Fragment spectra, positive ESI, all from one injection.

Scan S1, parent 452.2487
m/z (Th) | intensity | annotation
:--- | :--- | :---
406.1755 | 0.07 | 
150.0759 | 0.13 | C5H12NO4+
145.0494 | 0.21 | C6H9O4+
138.0632 | 0.08 | 
137.0602 | 0.13 | C8H9O2+
133.0496 | 1.00 | C5H9O4+
127.0394 | 0.11 | C6H7O3+
123.1170 | 0.06 | C9H15+
122.0967 | 0.10 | 
115.0392 | 0.90 | C5H7O3+
100.1127 | 0.07 | 
97.0288 | 0.67 | C5H5O2+
91.0547 | 0.07 | C7H7+
87.0446 | 0.56 | C4H7O2+
85.0290 | 0.74 | C4H5O2+
81.0704 | 0.17 | C6H9+
71.0499 | 0.12 | C4H7O+
69.0342 | 0.77 | C4H5O+
67.0550 | 0.08 | C5H7+
59.0500 | 0.06 | C3H7O+
57.0343 | 0.23 | C3H5O+
55.0551 | 0.06 | C4H7+
Assignment: Ion C20H38NO10+, likely [M+NH4]+ of C20H34O10; structure open. (p = 0.98). Collision energy 27.5.

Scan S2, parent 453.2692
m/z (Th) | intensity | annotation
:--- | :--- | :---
255.1962 | 0.30 | C15H27O3+
237.1843 | 0.45 | C15H25O2+
219.1740 | 0.52 | C15H23O+
189.1637 | 0.39 | C14H21+
159.1167 | 0.15 | C12H15+
151.1115 | 0.18 | C10H15O+
143.1066 | 1.00 | C8H15O2+
133.1014 | 0.82 | C10H13+
129.0548 | 0.15 | C6H9O3+
127.1119 | 0.19 | C8H15O+
125.0962 | 0.44 | C8H13O+
121.1013 | 0.72 | C9H13+
119.0858 | 0.15 | C9H11+
109.1013 | 0.27 | C8H13+
107.0859 | 0.35 | C8H11+
105.0703 | 0.40 | C8H9+
95.0864 | 0.20 | C7H11+
95.0496 | 0.20 | C6H7O+
93.0704 | 0.41 | C7H9+
85.0655 | 0.14 | C5H9O+
81.0706 | 0.27 | C6H9+
71.0499 | 0.35 | C4H7O+
Assignment: Ion C21H41O10+, likely [M+H]+ of C21H40O10; structure open. (p = 0.94). Collision energy 27.5.

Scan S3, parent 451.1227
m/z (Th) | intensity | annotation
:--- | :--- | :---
153.0181 | 1.00 | C7H5O4+
143.0338 | 0.08 | C6H7O4+
138.0629 | 0.04 | 
137.0595 | 0.44 | C8H9O2+
122.0362 | 0.04 | 
79.0185 | 0.05 | C5H3O+
Assignment: Composition C21H23O11+; not identified further. (p = 0.97). Collision energy 27.5.
Candidates, with the chance of each: COc1cc(CO)ccc1OC1OC(COC(=O)c2cc(O)c(O)c(O)c2)C(O)C(O)C1O as [M+H-H2O]+ (in silico) 13%; CC(=O)c1ccc(OC2OC(COC(=O)c3cc(O)c(O)c(O)c3)C(O)C(O)C2O)cc1 as [M+H]+ 12%; COc1ccc(CO)cc1OC1OC(COC(=O)c2cc(O)c(O)c(O)c2)C(O)C(O)C1O as [M+H-H2O]+ 4%; none of these 71%

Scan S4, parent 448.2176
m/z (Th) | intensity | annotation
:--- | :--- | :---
251.1276 | 0.12 | C14H19O4+
233.1169 | 0.49 | C14H17O3+
215.1071 | 0.11 | C14H15O2+
205.1222 | 0.11 | C13H17O2+
191.1063 | 0.18 | C12H15O2+
187.1116 | 0.17 | C13H15O+
173.0962 | 0.31 | C12H13O+
163.1117 | 1.00 | C11H15O+
153.0179 | 0.13 | C7H5O4+
145.1010 | 0.32 | C11H13+
143.0701 | 0.09 | C7H11O3+
125.0598 | 0.09 | C7H9O2+
121.0648 | 0.13 | C8H9O+
107.0858 | 0.13 | C8H11+
107.0493 | 0.10 | C7H7O+
105.0702 | 0.18 | C8H9+
97.0652 | 0.10 | C6H9O+
93.0705 | 0.15 | C7H9+
91.0547 | 0.09 | C7H7+
81.0704 | 0.09 | C6H9+
79.0549 | 0.12 | C6H7+
69.0705 | 0.09 | C5H9+
Assignment: Ion C20H34NO10+, likely [M+NH4]+ of C20H30O10; structure open. (p = 0.97). Collision energy 27.5.
Candidates for C20H30O10 [M+NH4]+, with the chance of each: CC(C=CC(=O)O)=CC=CCC(OC1OC(CO)C(O)C(O)C1O)C(C)CC(=O)O 41%; none of these 59%

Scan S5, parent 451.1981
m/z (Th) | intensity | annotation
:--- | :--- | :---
289.1436 | 0.08 | C17H21O4+
261.1486 | 0.05 | C16H21O3+
233.1169 | 0.05 | C14H17O3+
193.0859 | 0.10 | C11H13O3+
191.0703 | 0.09 | C11H11O3+
161.0599 | 0.05 | C10H9O2+
153.0546 | 1.00 | C8H9O3+
149.0962 | 0.05 | C10H13O+
137.0597 | 0.05 | C8H9O2+
125.0599 | 0.17 | C7H9O2+
121.1015 | 0.11 | C9H13+
109.1016 | 0.07 | C8H13+
105.0704 | 0.04 | C8H9+
95.0861 | 0.05 | C7H11+
93.0704 | 0.12 | C7H9+
91.0549 | 0.04 | C7H7+
85.0290 | 0.06 | C4H5O2+
81.0706 | 0.07 | C6H9+
81.0341 | 0.05 | C5H5O+
79.0549 | 0.06 | C6H7+
69.0342 | 0.04 | C4H5O+
67.0550 | 0.04 | C5H7+
Assignment: Composition C23H31O9+; not identified further. (p = 0.94). Collision energy 27.5.

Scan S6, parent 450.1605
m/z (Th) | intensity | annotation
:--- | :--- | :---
167.0702 | 1.00 | C9H11O3+
123.0443 | 0.05 | C7H7O2+
85.0290 | 0.05 | C4H5O2+
Assignment: Ion C18H28NO12+, likely [M+NH4]+ of C18H24O12; structure open. (p = 0.98). Collision energy 27.5.

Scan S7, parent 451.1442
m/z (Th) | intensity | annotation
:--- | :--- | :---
315.0707 | 0.11 | C13H15O9+
297.0601 | 0.04 | 
289.0605 | 0.06 | 
171.0286 | 0.12 | C7H7O5+
153.0181 | 1.00 | C7H5O4+
143.0338 | 0.05 | C6H7O4+
127.0390 | 0.07 | C6H7O3+
85.0291 | 0.05 | C4H5O2+
81.0341 | 0.04 | C5H5O+
Assignment: Ion C18H27O13+, likely [M+H]+ of C18H26O13; structure open. (p = 0.99). Collision energy 27.5.
Candidates for C18H26O13 [M+H]+, with the chance of each: CC(O)(CO)C(O)COC1OC(COC(=O)c2cc(O)c(O)c(O)c2)C(O)C(O)C1O 12%; CC(O)(COC1OC(COC(=O)c2cc(O)c(O)c(O)c2)C(O)C(O)C1O)C(O)CO (in silico) 6%; none of these 82%

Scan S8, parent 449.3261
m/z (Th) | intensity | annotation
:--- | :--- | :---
413.3051 | 0.41 | C27H41O3+
395.2943 | 1.00 | C27H39O2+
289.1792 | 0.15 | C18H25O3+
287.2004 | 0.22 | C19H27O2+
285.1847 | 0.54 | 
271.1693 | 0.22 | 
269.1898 | 0.12 | 
267.1741 | 0.15 | 
199.1479 | 0.12 | C15H19+
159.1167 | 0.12 | C12H15+
157.1012 | 0.12 | C12H13+
145.1011 | 0.17 | C11H13+
131.0856 | 0.20 | C10H11+
127.1119 | 0.19 | C8H15O+
109.1015 | 0.93 | C8H13+
107.0858 | 0.13 | C8H11+
105.0701 | 0.15 | C8H9+
95.0860 | 0.23 | C7H11+
93.0704 | 0.15 | C7H9+
81.0705 | 0.22 | C6H9+
69.0707 | 0.27 | C5H9+
67.0550 | 0.29 | C5H7+
Assignment: Composition C27H45O5+; not identified further. Class: Steroids and steroid derivatives. (p = 1.00). Collision energy 27.5.
Candidates for C27H44O5 [M+H]+, with the chance of each: 2-Deoxyecdysone, CC(C(O)CCC(C)(C)O)C1CCC2(O)C3=CC(=O)C4CC(O)CCC4(C)C3CCC12C 7%; CC(C)(O)CCCC(C)(O)C1CCC2=C3CC(=O)C4CC(O)C(O)CC4(C)C3CCC21C 7%; CC(C)(O)CCCC(C)(O)C1CCC2(O)C3=CC(=O)C4CC(O)CCC4(C)C3CCC12C 6%; none of these 80%

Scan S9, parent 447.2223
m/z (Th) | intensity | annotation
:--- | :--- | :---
447.2168 | 0.19 | 
167.1068 | 0.11 | C10H15O2+
167.0697 | 0.20 | C9H11O3+
153.0182 | 0.16 | C7H5O4+
149.0960 | 0.45 | C10H13O+
147.0652 | 0.25 | C6H11O4+
145.0496 | 0.11 | C6H9O4+
129.0548 | 0.34 | C6H9O3+
121.1013 | 0.84 | C9H13+
107.0859 | 0.21 | C8H11+
105.0700 | 0.17 | C8H9+
97.0288 | 0.13 | C5H5O2+
93.0704 | 0.94 | C7H9+
91.0542 | 0.20 | C7H7+
85.0290 | 1.00 | C4H5O2+
83.0497 | 0.13 | C5H7O+
81.0705 | 0.13 | C6H9+
81.0341 | 0.13 | C5H5O+
79.0548 | 0.28 | C6H7+
71.0499 | 0.78 | C4H7O+
69.0342 | 0.15 | C4H5O+
57.0343 | 0.14 | C3H5O+
Assignment: Ion C21H35O10+, likely [M+H]+ of C21H34O10; structure open. (p = 0.79). Collision energy 27.5.

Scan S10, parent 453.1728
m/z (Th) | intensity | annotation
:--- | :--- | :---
453.1723 | 1.00 | precursor
409.1835 | 0.02 | C19H30NaO8+
291.1198 | 0.23 | C14H20NaO5+
273.1098 | 0.01 | C14H18NaO4+
229.1196 | 0.04 | C13H18NaO2+
203.0526 | 0.04 | C6H12NaO6+
100.1126 | 0.01 | 
Assignment: Ion C20H30NaO10+, likely [M+Na]+ of C20H30O10; structure open. (p = 0.98). Collision energy 27.5.

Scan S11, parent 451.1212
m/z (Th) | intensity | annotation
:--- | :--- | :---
451.1210 | 1.00 | precursor
408.1350 | 0.03 | 
407.1313 | 0.38 | C18H24NaO9+
389.1213 | 0.02 | C18H22NaO8+
365.1204 | 0.06 | C16H22NaO8+
271.0423 | 0.04 | C9H12NaO8+
227.0524 | 0.04 | C8H12NaO6+
202.0602 | 0.03 | 
185.0578 | 0.04 | C10H10NaO2+
151.0394 | 0.02 | C8H7O3+
Assignment: Ion C19H24NaO11+, likely [M+Na]+ of C19H24O11; structure open. (p = 0.94). Collision energy 27.5.
Candidates for C19H24O11 [M+Na]+, with the chance of each: COc1cc(C=CCO)ccc1OC1OC(COC(=O)CC(=O)O)C(O)C(O)C1O (in silico) 13%; none of these 87%

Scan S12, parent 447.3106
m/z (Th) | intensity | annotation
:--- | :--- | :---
447.3104 | 0.67 | precursor
429.2997 | 0.65 | C27H41O4+
411.2887 | 0.40 | C27H39O3+
393.2780 | 0.20 | C27H37O2+
233.1532 | 0.19 | C15H21O2+
215.1432 | 0.16 | C15H19O+
173.0961 | 0.19 | C12H13O+
145.1012 | 0.21 | C11H13+
135.1168 | 0.16 | C10H15+
133.1012 | 0.17 | C10H13+
131.0856 | 0.18 | C10H11+
121.1014 | 0.21 | C9H13+
119.0857 | 0.20 | C9H11+
109.1015 | 1.00 | C8H13+
107.0858 | 0.31 | C8H11+
105.0702 | 0.29 | C8H9+
95.0860 | 0.40 | C7H11+
93.0704 | 0.32 | C7H9+
81.0705 | 0.47 | C6H9+
79.0549 | 0.18 | C6H7+
69.0707 | 0.34 | C5H9+
67.0550 | 0.31 | C5H7+
Assignment: Composition C27H43O5+; not identified further. Class: Steroids and steroid derivatives. (p = 1.00). Collision energy 27.5.

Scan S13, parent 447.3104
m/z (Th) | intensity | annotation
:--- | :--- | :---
447.3108 | 0.57 | precursor
429.3000 | 0.70 | C27H41O4+
411.2886 | 0.57 | C27H39O3+
393.2794 | 0.26 | C27H37O2+
303.1950 | 0.73 | C19H27O3+
285.1847 | 1.00 | C19H25O2+
267.1743 | 0.27 | 
147.1167 | 0.25 | C11H15+
145.1012 | 0.22 | C11H13+
133.1009 | 0.19 | C10H13+
131.0858 | 0.19 | C10H11+
119.0858 | 0.22 | C9H11+
109.1015 | 0.67 | C8H13+
107.0859 | 0.36 | C8H11+
105.0703 | 0.34 | C8H9+
99.0807 | 0.19 | C6H11O+
95.0860 | 0.30 | C7H11+
93.0704 | 0.36 | C7H9+
91.0547 | 0.23 | C7H7+
81.0705 | 0.79 | C6H9+
69.0707 | 0.31 | C5H9+
67.0549 | 0.24 | C5H7+
Assignment: Composition C27H43O5+; not identified further. Class: Steroids and steroid derivatives. (p = 1.00). Collision energy 27.5.

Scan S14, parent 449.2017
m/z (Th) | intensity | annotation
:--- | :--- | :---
287.1484 | 0.16 | C14H23O6+
287.0553 | 0.17 | 
213.1120 | 0.79 | C11H17O4+
211.0968 | 0.05 | C11H15O4+
195.1013 | 0.29 | C11H15O3+
167.0703 | 1.00 | C9H11O3+
163.0754 | 0.39 | C10H11O2+
153.0181 | 0.62 | C7H5O4+
143.0340 | 0.07 | C6H7O4+
137.0597 | 0.05 | C8H9O2+
135.0804 | 0.16 | C9H11O+
127.0390 | 0.09 | C6H7O3+
107.0495 | 0.56 | C7H7O+
105.0704 | 0.06 | C8H9+
103.0545 | 0.05 | C8H7+
97.0287 | 0.05 | C5H5O2+
91.0548 | 0.05 | C7H7+
85.0291 | 0.14 | C4H5O2+
81.0340 | 0.05 | C5H5O+
79.0549 | 0.09 | C6H7+
79.0185 | 0.05 | C5H3O+
69.0341 | 0.06 | C4H5O+
Assignment: Ion C20H33O11+, likely [M+H]+ of C20H32O11; structure open. (p = 0.99). Collision energy 27.5.

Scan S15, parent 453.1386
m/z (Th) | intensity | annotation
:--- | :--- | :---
407.0031 | 0.12 | 
379.0079 | 0.09 | 
323.0186 | 0.05 | 
315.0700 | 0.06 | 
297.0606 | 0.05 | C13H13O8+
171.0286 | 0.09 | C7H7O5+
153.0181 | 1.00 | C7H5O4+
143.0339 | 0.06 | C6H7O4+
127.0391 | 0.07 | C6H7O3+
125.0233 | 0.04 | C6H5O3+
109.0285 | 0.05 | C6H5O2+
85.0289 | 0.06 | C4H5O2+
81.0341 | 0.05 | C5H5O+
69.0342 | 0.04 | C4H5O+
Assignment: Ion C21H25O11+, likely [M+H]+ of C21H24O11; structure open. (p = 0.95). Collision energy 27.5.
Candidates for C21H24O11 [M+H]+, with the chance of each: O=C(OCC1OC(Oc2ccc(CCO)cc2)C(O)C(O)C1O)c1cc(O)c(O)c(O)c1 10%; 6'-O-Galloylsalidroside, O=C(OCC1OC(OCCc2ccc(O)cc2)C(O)C(O)C1O)c1cc(O)c(O)c(O)c1 8%; none of these 82%

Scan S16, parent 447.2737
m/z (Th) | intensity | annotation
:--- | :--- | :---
447.2737 | 0.91 | precursor
193.1220 | 0.44 | C12H17O2+
135.1168 | 0.48 | C10H15+
131.0854 | 0.15 | C10H11+
129.0697 | 0.15 | C10H9+
121.1014 | 0.16 | C9H13+
119.0857 | 0.20 | C9H11+
107.0858 | 0.38 | C8H11+
107.0494 | 0.15 | C7H7O+
105.0701 | 0.27 | C8H9+
97.1016 | 0.15 | C7H13+
95.0858 | 0.15 | C7H11+
95.0496 | 0.44 | C6H7O+
93.0703 | 0.56 | C7H9+
91.0547 | 0.48 | C7H7+
83.0861 | 0.25 | C6H11+
81.0704 | 0.37 | C6H9+
81.0341 | 1.00 | C5H5O+
79.0548 | 0.63 | C6H7+
69.0706 | 0.15 | C5H9+
67.0550 | 0.74 | C5H7+
55.0551 | 0.26 | C4H7+
Assignment: Composition C26H39O6+; not identified further. (p = 0.99). Collision energy 27.5.

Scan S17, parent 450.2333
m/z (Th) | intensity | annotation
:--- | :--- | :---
396.2966 | 0.43 | 
359.2215 | 0.29 | 
167.1430 | 0.37 | C11H19O+
149.1323 | 0.78 | C11H17+
145.0491 | 0.36 | C6H9O4+
127.0391 | 0.63 | C6H7O3+
121.1013 | 0.44 | C9H13+
109.1014 | 1.00 | C8H13+
107.0859 | 0.68 | C8H11+
105.0189 | 0.50 | C3H5O4+
97.0288 | 0.54 | C5H5O2+
95.0861 | 0.44 | C7H11+
93.0703 | 0.63 | C7H9+
87.0081 | 0.46 | C3H3O3+
85.0291 | 0.86 | C4H5O2+
81.0707 | 0.44 | C6H9+
81.0341 | 0.35 | C5H5O+
79.0549 | 0.31 | C6H7+
69.0706 | 0.42 | C5H9+
69.0343 | 0.37 | C4H5O+
67.0550 | 0.50 | C5H7+
55.0551 | 0.30 | C4H7+
Assignment: Ion C20H36NO10+, likely [M+NH4]+ of C20H32O10; structure open. (p = 0.98). Collision energy 27.5.

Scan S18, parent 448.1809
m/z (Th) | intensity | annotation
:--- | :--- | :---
291.1224 | 0.18 | 
273.1127 | 0.17 | 
231.0496 | 0.15 | C9H11O7+
225.1118 | 0.12 | 
207.1013 | 0.15 | C12H15O3+
183.1016 | 0.10 | 
159.0285 | 0.20 | C6H7O5+
153.0184 | 0.11 | 
145.0495 | 0.34 | C6H9O4+
137.0596 | 0.24 | 
133.0649 | 0.10 | 
127.0390 | 0.70 | C6H7O3+
109.0286 | 0.33 | C6H5O2+
105.0185 | 0.45 | C3H5O4+
99.0443 | 0.15 | C5H7O2+
97.0288 | 0.42 | C5H5O2+
87.0082 | 0.42 | C3H3O3+
85.0290 | 1.00 | C4H5O2+
81.0341 | 0.39 | C5H5O+
69.0342 | 0.38 | C4H5O+
57.0343 | 0.09 | C3H5O+
55.0187 | 0.12 | C3H3O+
Assignment: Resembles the [M+NH4]+ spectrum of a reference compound (Cc1cc(OC2OC(COC(=O)CC(=O)O)C(O)C(O)C2O)c(C(C)C)cc1O, m/z 432.1864); the precursor differs by +O. Formula C19H26O11, [M+NH4]+. Likely change: an extra oxygen (hydroxylated or oxidized form). The formula is firmer than the structure. Collision energy 27.5.

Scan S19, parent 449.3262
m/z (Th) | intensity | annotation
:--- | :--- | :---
449.3265 | 0.29 | precursor
431.3148 | 0.31 | C27H43O4+
413.3045 | 1.00 | C27H41O3+
395.2943 | 0.25 | C27H39O2+
233.1531 | 0.13 | 
217.1585 | 0.21 | C15H21O+
179.1429 | 0.18 | C12H19O+
175.1117 | 0.13 | C12H15O+
161.1324 | 0.18 | C12H17+
145.1011 | 0.15 | C11H13+
121.1014 | 0.19 | C9H13+
119.0857 | 0.19 | C9H11+
109.1014 | 0.85 | C8H13+
107.0858 | 0.34 | C8H11+
105.0702 | 0.25 | C8H9+
95.0860 | 0.42 | C7H11+
93.0704 | 0.31 | C7H9+
91.0547 | 0.15 | C7H7+
81.0705 | 0.36 | C6H9+
79.0548 | 0.13 | C6H7+
69.0706 | 0.24 | C5H9+
67.0550 | 0.26 | C5H7+
Assignment: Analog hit: cholic acid | CC(CCC(=O)O)C1CCC2C3C(O)CC4CC(O)CCC4(C)C3CC(O)C12C | [M+H-H2O]+ | delta +58.0419 | +C3H6O. Ion formula C27H45O5+. Treat the relationship as a lead only. Collision energy 27.5.

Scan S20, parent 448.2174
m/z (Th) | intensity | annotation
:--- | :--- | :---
287.0536 | 0.25 | 
159.0285 | 0.25 | C6H7O5+
147.1167 | 1.00 | C11H15+
145.1011 | 0.24 | C11H13+
145.0493 | 0.31 | C6H9O4+
127.0389 | 0.64 | C6H7O3+
119.0856 | 0.66 | C9H11+
109.1015 | 0.19 | C8H13+
109.0287 | 0.37 | C6H5O2+
107.0860 | 0.37 | C8H11+
105.0702 | 0.85 | C8H9+
105.0185 | 0.24 | C3H5O4+
97.0288 | 0.45 | C5H5O2+
93.0703 | 0.24 | C7H9+
91.0546 | 0.21 | C7H7+
87.0082 | 0.36 | C3H3O3+
85.0290 | 0.92 | C4H5O2+
81.0706 | 0.26 | C6H9+
81.0342 | 0.40 | C5H5O+
79.0548 | 0.22 | C6H7+
69.0342 | 0.30 | C4H5O+
55.0551 | 0.18 | C4H7+
Assignment: Ion C20H34NO10+, likely [M+NH4]+ of C20H30O10; structure open. (p = 0.99). Collision energy 27.5.

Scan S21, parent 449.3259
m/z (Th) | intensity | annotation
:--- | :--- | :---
431.3158 | 0.28 | C27H43O4+
413.3044 | 1.00 | C27H41O3+
395.2940 | 0.30 | C27H39O2+
217.1586 | 0.28 | C15H21O+
199.1477 | 0.17 | C15H19+
179.1430 | 0.21 | C12H19O+
175.1117 | 0.17 | C12H15O+
161.1324 | 0.25 | C12H17+
147.1168 | 0.18 | C11H15+
145.1010 | 0.20 | C11H13+
133.1011 | 0.17 | C10H13+
121.1013 | 0.28 | C9H13+
119.0857 | 0.23 | C9H11+
109.1014 | 0.97 | C8H13+
107.0858 | 0.32 | C8H11+
105.0702 | 0.32 | C8H9+
95.0860 | 0.49 | C7H11+
93.0704 | 0.34 | C7H9+
91.0547 | 0.17 | C7H7+
81.0705 | 0.42 | C6H9+
69.0706 | 0.30 | C5H9+
67.0550 | 0.33 | C5H7+
Assignment: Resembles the [M+H-H2O]+ spectrum of cholic acid (CC(CCC(=O)O)C1CCC2C3C(O)CC4CC(O)CCC4(C)C3CC(O)C12C, m/z 391.2843); the precursor differs by +C3H6O. That gives C27H45O5+. The scaffold is a hypothesis. Collision energy 27.5.

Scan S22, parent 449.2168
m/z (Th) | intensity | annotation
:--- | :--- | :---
287.0547 | 0.10 | 
267.1225 | 0.08 | C14H19O5+
221.1171 | 0.14 | C13H17O3+
195.1014 | 0.05 | C11H15O3+
193.0858 | 0.43 | C11H13O3+
177.0909 | 1.00 | C11H13O2+
167.0702 | 0.14 | C9H11O3+
161.0596 | 0.09 | C10H9O2+
151.0753 | 0.08 | C9H11O2+
133.0648 | 0.08 | C9H9O+
105.0704 | 0.08 | C8H9+
Assignment: Composition C24H33O8+; not identified further. (p = 0.96). Collision energy 27.5.

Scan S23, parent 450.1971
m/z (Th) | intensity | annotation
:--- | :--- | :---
271.1172 | 0.16 | C13H19O6+
253.1070 | 0.07 | C13H17O5+
197.0814 | 0.04 | C10H13O4+
179.0701 | 0.33 | C10H11O3+
175.0750 | 0.05 | C11H11O2+
137.0596 | 1.00 | C8H9O2+
Assignment: Ion C19H32NO11+, likely [M+NH4]+ of C19H28O11; structure open. (p = 1.00). Collision energy 27.5.

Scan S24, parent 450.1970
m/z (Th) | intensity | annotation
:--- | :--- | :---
414.3076 | 0.20 | 
413.3041 | 0.10 | 
396.2987 | 0.08 | 
185.1171 | 0.71 | C10H17O3+
167.1066 | 0.48 | C10H15O2+
149.0960 | 0.10 | C10H13O+
139.1117 | 0.14 | C9H15O+
123.0804 | 0.08 | C8H11O+
121.1013 | 0.21 | C9H13+
111.0807 | 0.63 | C7H11O+
109.1014 | 0.20 | C8H13+
107.0858 | 0.58 | C8H11+
105.0702 | 0.12 | C8H9+
97.0289 | 0.09 | C5H5O2+
95.0860 | 0.13 | C7H11+
95.0497 | 0.09 | C6H7O+
93.0703 | 1.00 | C7H9+
91.0547 | 0.17 | C7H7+
85.0290 | 0.11 | C4H5O2+
81.0705 | 0.22 | C6H9+
69.0706 | 0.09 | C5H9+
67.0549 | 0.11 | C5H7+
Assignment: Ion C19H32NO11+, likely [M+NH4]+ of C19H28O11; structure open. (p = 0.82). Collision energy 27.5.

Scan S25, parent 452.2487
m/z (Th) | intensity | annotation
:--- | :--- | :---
255.1589 | 1.00 | C14H23O4+
237.1476 | 0.39 | 
219.1381 | 0.59 | C14H19O2+
201.1275 | 0.18 | C14H17O+
191.1427 | 0.18 | C13H19O+
169.1226 | 0.34 | C10H17O2+
159.1170 | 0.28 | C12H15+
139.1117 | 0.64 | C9H15O+
121.1012 | 0.51 | C9H13+
121.0650 | 0.17 | C8H9O+
109.1014 | 0.23 | C8H13+
107.0859 | 0.24 | C8H11+
99.0445 | 0.47 | C5H7O2+
95.0859 | 0.78 | C7H11+
93.0704 | 0.51 | C7H9+
85.0290 | 0.73 | C4H5O2+
81.0705 | 0.65 | C6H9+
79.0548 | 0.39 | C6H7+
71.0499 | 0.40 | C4H7O+
69.0706 | 0.30 | C5H9+
67.0549 | 0.40 | C5H7+
55.0550 | 0.17 | C4H7+
Assignment: Ion C20H38NO10+, likely [M+NH4]+ of C20H34O10; structure open. (p = 0.99). Collision energy 27.5.

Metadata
Source given for the study: Stachyurus yunnanensis
Mass spectrometer: Q Exactive
Dataset: Reference metabolome of Stachyurus yunnanensis, several tissues, redundant spectra removed
